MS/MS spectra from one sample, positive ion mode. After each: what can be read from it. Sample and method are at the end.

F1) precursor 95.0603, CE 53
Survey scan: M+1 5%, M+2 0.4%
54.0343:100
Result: Composition C5H7N2+; not identified further. It comes off at 27.9 min.
Peak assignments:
  54.0343 = C3H4N+ (C2H3N lost)

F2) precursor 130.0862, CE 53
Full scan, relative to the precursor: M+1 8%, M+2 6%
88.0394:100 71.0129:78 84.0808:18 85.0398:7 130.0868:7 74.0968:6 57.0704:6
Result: Composition C6H12NO2+; not identified further. It comes off at 27.8 min.
Peak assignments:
  57.0704 = C4H9+ (C2H3NO2 lost)
  71.0129 = C3H3O2+ (C3H9N lost)
  74.0968 = C4H12N+ (C2O2 lost)
  84.0808 = C5H10N+ (CH2O2 lost)
  88.0394 = C3H6NO2+ (C3H6 lost)
  130.0868 = precursor

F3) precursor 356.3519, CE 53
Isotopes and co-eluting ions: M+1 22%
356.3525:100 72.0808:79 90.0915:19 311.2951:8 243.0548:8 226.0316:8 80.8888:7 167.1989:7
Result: C22H46NO2+; most likely C22H45NO2 as [M+H]+. No structure assigned. Likely class: Fatty Acyls. It comes off at 28.1 min.
Chance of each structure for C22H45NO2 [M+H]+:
  2-(dimethylamino)ethyl octadecanoate, CCCCCCCCCCCCCCCCCC(=O)OCCN(C)C (0.18)
  1-(dimethylamino)ethyl octadecanoate, CCCCCCCCCCCCCCCCCC(=O)OC(C)N(C)C (0.08)
  none of these (0.74)
Peak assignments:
  72.0808 = C4H10N+
  90.0915 = C4H12NO+
  311.2951 = C20H39O2+ (C2H7N lost)
  356.3525 = precursor

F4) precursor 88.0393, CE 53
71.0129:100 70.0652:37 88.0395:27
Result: Composition C3H6NO2+; not identified further. It comes off at 27.5 min.
Peak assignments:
  71.0129 = C3H3O2+ (NH3 lost)
  88.0395 = precursor

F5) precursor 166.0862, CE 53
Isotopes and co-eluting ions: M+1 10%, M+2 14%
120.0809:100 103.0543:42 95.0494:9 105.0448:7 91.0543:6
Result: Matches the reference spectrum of Phenylalanine. Formula C9H11NO2, ion [M+H]+, structure NC(Cc1ccccc1)C(=O)O. Belongs to Organic acids and derivatives / Carboxylic acids and derivatives. It comes off at 27.7 min.
Peak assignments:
  91.0543 = C7H7+ benzyl/tropylium
  95.0494 = C6H7O+ (C3H5NO lost)
  103.0543 = C8H7+ (CH5NO2 lost)
  120.0809 = C8H10N+ phenylalanine immonium

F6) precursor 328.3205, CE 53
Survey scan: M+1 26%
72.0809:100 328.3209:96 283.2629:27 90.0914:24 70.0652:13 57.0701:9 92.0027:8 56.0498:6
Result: C20H42NO2+; most likely C20H41NO2 as [M+H]+. No structure assigned. Likely class: Fatty Acyls. It comes off at 27.5 min.
Chance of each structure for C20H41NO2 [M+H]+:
  2-(dimethylamino)ethyl hexadecanoate, CCCCCCCCCCCCCCCC(=O)OCCN(C)C (0.16)
  1-(dimethylamino)ethyl hexadecanoate, CCCCCCCCCCCCCCCC(=O)OC(C)N(C)C (0.09)
  none of these (0.75)
Peak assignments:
  56.0498 = C3H6N+
  57.0701 = C4H9+
  70.0652 = C4H8N+
  72.0809 = C4H10N+
  90.0914 = C4H12NO+
  283.2629 = C18H35O2+ (C2H7N lost)
  328.3209 = precursor

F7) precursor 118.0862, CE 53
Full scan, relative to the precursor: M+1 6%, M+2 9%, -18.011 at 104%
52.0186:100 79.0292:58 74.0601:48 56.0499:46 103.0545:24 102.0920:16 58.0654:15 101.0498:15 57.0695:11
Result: Composition C5H12NO2+; not identified further. It comes off at 28.0 min.
Peak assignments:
  52.0186 = C3H2N+ (C2H10O2 lost)
  56.0499 = C3H6N+ (C2H6O2 lost)
  57.0695 = C4H9+ (CH3NO2 lost)
  58.0654 = C3H8N+ (C2H4O2 lost)
  74.0601 = C3H8NO+ (C2H4O lost)

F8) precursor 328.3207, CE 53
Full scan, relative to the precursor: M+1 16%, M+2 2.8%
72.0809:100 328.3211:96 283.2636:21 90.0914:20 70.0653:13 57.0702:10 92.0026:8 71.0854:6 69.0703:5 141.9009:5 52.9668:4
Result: C20H42NO2+; most likely C20H41NO2 as [M+H]+. No structure assigned. Likely class: Fatty Acyls. It comes off at 27.8 min.
Chance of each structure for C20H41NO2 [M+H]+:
  2-(dimethylamino)ethyl hexadecanoate, CCCCCCCCCCCCCCCC(=O)OCCN(C)C (0.16)
  1-(dimethylamino)ethyl hexadecanoate, CCCCCCCCCCCCCCCC(=O)OC(C)N(C)C (0.09)
  none of these (0.75)
Peak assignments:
  57.0702 = C4H9+
  69.0703 = C5H9+
  70.0653 = C4H8N+
  71.0854 = C5H11+
  72.0809 = C4H10N+
  90.0914 = C4H12NO+
  283.2636 = C18H35O2+ (C2H7N lost)
  328.3211 = precursor

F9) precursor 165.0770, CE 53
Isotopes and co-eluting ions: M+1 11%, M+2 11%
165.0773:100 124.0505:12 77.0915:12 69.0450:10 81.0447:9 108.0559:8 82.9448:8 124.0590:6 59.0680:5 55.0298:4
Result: Composition C7H9N4O+; not identified further. It comes off at 27.5 min.
Peak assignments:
  55.0298 = C2H3N2+ (C5H6N2O lost)
  69.0450 = C3H5N2+ (C4H4N2O lost)
  81.0447 = C4H5N2+ (C3H4N2O lost)
  108.0559 = C5H6N3+ (C2H3NO lost)
  124.0505 = C5H6N3O+ (C2H3N lost)
  165.0773 = precursor

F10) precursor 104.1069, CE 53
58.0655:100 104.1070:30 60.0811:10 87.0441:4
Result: Composition C5H14NO+; not identified further. Likely class: Organonitrogen compounds. It comes off at 27.7 min.
Peak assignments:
  58.0655 = C3H8N+ (C2H6O lost)
  60.0811 = C3H10N+ (C2H4O lost)
  104.1070 = precursor

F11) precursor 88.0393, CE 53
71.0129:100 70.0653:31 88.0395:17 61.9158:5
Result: Composition C3H6NO2+; not identified further. It comes off at 27.8 min.
Peak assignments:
  71.0129 = C3H3O2+ (NH3 lost)
  88.0395 = precursor

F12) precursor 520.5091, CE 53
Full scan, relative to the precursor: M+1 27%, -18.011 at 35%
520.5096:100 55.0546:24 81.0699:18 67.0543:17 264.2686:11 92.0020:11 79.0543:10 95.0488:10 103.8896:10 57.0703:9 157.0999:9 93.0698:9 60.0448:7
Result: Level 3: Cer 18:1;O2/16:0 | C34H67NO3 | [M+H-H2O]+. It comes off at 27.7 min.
Peak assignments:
  55.0546 = C4H7+
  57.0703 = C4H9+
  60.0448 = C2H6NO+
  67.0543 = C5H7+
  79.0543 = C6H7+
  81.0699 = C6H9+
  93.0698 = C7H9+
  95.0488 = C6H7O+
  264.2686 = C18H34N+
  520.5096 = precursor

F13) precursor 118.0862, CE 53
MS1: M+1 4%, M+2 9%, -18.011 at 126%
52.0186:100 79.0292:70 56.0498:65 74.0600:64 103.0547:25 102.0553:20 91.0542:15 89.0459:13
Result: Composition C5H12NO2+; not identified further. It comes off at 27.6 min.
Peak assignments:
  52.0186 = C3H2N+ (C2H10O2 lost)
  56.0498 = C3H6N+ (C2H6O2 lost)
  74.0600 = C3H8NO+ (C2H4O lost)
  102.0553 = C4H8NO2+ (CH4 lost)

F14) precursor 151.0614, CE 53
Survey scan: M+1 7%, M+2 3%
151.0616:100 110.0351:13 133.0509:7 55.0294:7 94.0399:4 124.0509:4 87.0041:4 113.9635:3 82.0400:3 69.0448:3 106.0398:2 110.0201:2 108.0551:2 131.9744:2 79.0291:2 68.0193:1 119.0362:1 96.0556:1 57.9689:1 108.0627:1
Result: Composition C6H7N4O+; not identified further. Likely class: Imidazopyrimidines. It comes off at 27.5 min.
Peak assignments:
  55.0294 = C2H3N2+ (C4H4N2O lost)
  69.0448 = C3H5N2+ (C3H2N2O lost)
  79.0291 = C4H3N2+ (C2H4N2O lost)
  82.0400 = C3H4N3+ (C3H3NO lost)
  94.0399 = C4H4N3+ (C2H3NO lost)
  96.0556 = C4H6N3+ (C2HNO lost)
  106.0398 = C5H4N3+ (CH3NO lost)
  108.0551 = C5H6N3+ (HNCO lost)
  110.0351 = C4H4N3O+ (C2H3N lost)
  119.0362 = C5H3N4+ (CH4O lost)
  124.0509 = C5H6N3O+ (HCN lost)
  133.0509 = C6H5N4+ (H2O lost)
  151.0616 = precursor

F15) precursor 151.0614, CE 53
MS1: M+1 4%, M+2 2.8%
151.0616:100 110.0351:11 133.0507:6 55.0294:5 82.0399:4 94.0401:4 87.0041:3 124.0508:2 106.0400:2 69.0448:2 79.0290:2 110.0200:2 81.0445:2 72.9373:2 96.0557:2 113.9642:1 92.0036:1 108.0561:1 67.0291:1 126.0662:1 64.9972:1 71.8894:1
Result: Composition C6H7N4O+; not identified further. It comes off at 27.8 min.
Peak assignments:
  55.0294 = C2H3N2+ (C4H4N2O lost)
  67.0291 = C3H3N2+ (C3H4N2O lost)
  69.0448 = C3H5N2+ (C3H2N2O lost)
  79.0290 = C4H3N2+ (C2H4N2O lost)
  81.0445 = C4H5N2+ (C2H2N2O lost)
  82.0399 = C3H4N3+ (C3H3NO lost)
  94.0401 = C4H4N3+ (C2H3NO lost)
  96.0557 = C4H6N3+ (C2HNO lost)
  106.0400 = C5H4N3+ (CH3NO lost)
  108.0561 = C5H6N3+ (HNCO lost)
  110.0351 = C4H4N3O+ (C2H3N lost)
  124.0508 = C5H6N3O+ (HCN lost)
  133.0507 = C6H5N4+ (H2O lost)
  151.0616 = precursor

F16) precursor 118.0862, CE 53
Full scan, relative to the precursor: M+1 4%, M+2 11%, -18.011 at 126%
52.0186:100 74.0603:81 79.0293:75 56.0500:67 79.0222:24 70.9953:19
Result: Composition C5H12NO2+; not identified further. It comes off at 27.7 min.
Peak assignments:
  52.0186 = C3H2N+ (C2H10O2 lost)
  56.0500 = C3H6N+ (C2H6O2 lost)
  74.0603 = C3H8NO+ (C2H4O lost)

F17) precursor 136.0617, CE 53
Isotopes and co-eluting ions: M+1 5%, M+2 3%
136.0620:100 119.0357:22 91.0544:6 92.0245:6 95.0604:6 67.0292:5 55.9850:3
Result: Composition C5H6N5+; not identified further. Likely class: Imidazopyrimidines. It comes off at 28.0 min.
Peak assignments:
  67.0292 = C3H3N2+ (C2H3N3 lost)
  92.0245 = C4H2N3+ (CH4N2 lost)
  119.0357 = C5H3N4+ (NH3 lost)
  136.0620 = precursor

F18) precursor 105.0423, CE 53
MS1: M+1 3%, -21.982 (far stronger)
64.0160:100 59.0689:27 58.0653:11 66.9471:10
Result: Composition C4H6N2Na+; not identified further. This ion alone may not settle the call. It comes off at 27.9 min.
Peak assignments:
  64.0160 = C2H3NNa+ (C2H3N lost)

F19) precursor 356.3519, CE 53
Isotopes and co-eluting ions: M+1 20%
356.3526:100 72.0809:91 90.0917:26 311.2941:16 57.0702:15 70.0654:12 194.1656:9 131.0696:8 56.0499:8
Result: C22H46NO2+; most likely C22H45NO2 as [M+H]+. No structure assigned. Likely class: Fatty Acyls. It comes off at 27.7 min.
Chance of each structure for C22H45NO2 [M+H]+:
  2-(dimethylamino)ethyl octadecanoate, CCCCCCCCCCCCCCCCCC(=O)OCCN(C)C (0.28)
  1-(dimethylamino)ethyl octadecanoate, CCCCCCCCCCCCCCCCCC(=O)OC(C)N(C)C (0.04)
  none of these (0.68)
Peak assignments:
  56.0499 = C3H6N+
  57.0702 = C4H9+
  70.0654 = C4H8N+
  72.0809 = C4H10N+
  90.0917 = C4H12NO+
  311.2941 = C20H39O2+ (C2H7N lost)
  356.3526 = precursor

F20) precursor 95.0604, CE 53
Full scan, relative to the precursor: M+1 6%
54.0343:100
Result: Composition C5H7N2+; not identified further. It comes off at 27.6 min.
Peak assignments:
  54.0343 = C3H4N+ (C2H3N lost)

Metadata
Source: Mus musculus
Acquired on: Thermo Q Exactive Orbitrap
Material: duodenum intestinal content
Sample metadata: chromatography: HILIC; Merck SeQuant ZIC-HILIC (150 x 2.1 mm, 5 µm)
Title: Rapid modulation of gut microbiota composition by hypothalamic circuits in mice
